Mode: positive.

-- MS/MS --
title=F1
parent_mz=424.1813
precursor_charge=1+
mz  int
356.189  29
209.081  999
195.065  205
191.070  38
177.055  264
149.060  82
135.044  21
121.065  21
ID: Likely formula C17H26O11 ([M+NH4]+, ion C17H30NO11+). Likely class: Prenol lipids. Retention 5.2 min.
Peak assignments: 149.060 C9H9O2+; 177.055 C10H9O3+; 195.065 C10H11O4+; 209.081 C11H13O4+
Chance of each structure for C17H26O11 [M+NH4]+: Ipolamiide, COC(=O)C1=COC(OC2OC(CO)C(O)C(O)C2O)C2C(C)(O)CCC12O (0.29); 5,9-epi-penstemoside, COC(=O)C1=COC(OC2OC(CO)C(O)C(O)C2O)C2C(C)CC(O)C12O (0.06); Shanzhiside methyl ester, COC(=O)C1=COC(OC2OC(CO)C(O)C(O)C2O)C2C1C(O)CC2(C)O (0.06); not listed (0.59)

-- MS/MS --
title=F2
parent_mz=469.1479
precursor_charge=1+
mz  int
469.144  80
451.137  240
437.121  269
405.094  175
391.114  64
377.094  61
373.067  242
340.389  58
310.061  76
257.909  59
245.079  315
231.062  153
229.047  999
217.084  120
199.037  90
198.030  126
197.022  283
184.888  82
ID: Formula C18H20F3N8O2P ([M+H]+), rings plus double bonds: 12. No structure assigned. Retention 5.3 min.
Peak assignments: 373.067 C12H11F3N7O2P+•; 469.144 C18H21F3N8O2P+ (precursor)

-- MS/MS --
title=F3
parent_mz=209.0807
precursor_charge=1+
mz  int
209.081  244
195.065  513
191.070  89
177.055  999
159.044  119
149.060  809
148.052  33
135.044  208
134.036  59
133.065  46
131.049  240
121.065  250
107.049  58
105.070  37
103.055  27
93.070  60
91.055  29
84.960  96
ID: Composition C11H13O4+; not identified further. Possibly formed in the source. Retention 5.3 min.
Peak assignments: 93.070 C7H9+; 107.049 C7H7O+; 121.065 C8H9O+ (loss of C3H4O3); 131.049 C9H7O+ (loss of C2H6O3); 133.065 C9H9O+ (loss of C2H4O3); 135.044 C8H7O2+ (loss of C3H6O2); 149.060 C9H9O2+ (loss of C2H4O2); 159.044 C10H7O2+ (loss of CH6O2); 177.055 C10H9O3+ (loss of CH4O); 191.070 C11H11O3+ (loss of H2O); 195.065 C10H11O4+ (loss of CH2); 209.081 C11H13O4+ (precursor)

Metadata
Organism: Stachytarpheta cayennensis
Instrument: Q Exactive
Latitude and longitude as deposited: 21.64 N, 158.05 W
Method: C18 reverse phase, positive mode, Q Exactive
Material: plant
Extract: methanol-water (4:1)
Dataset: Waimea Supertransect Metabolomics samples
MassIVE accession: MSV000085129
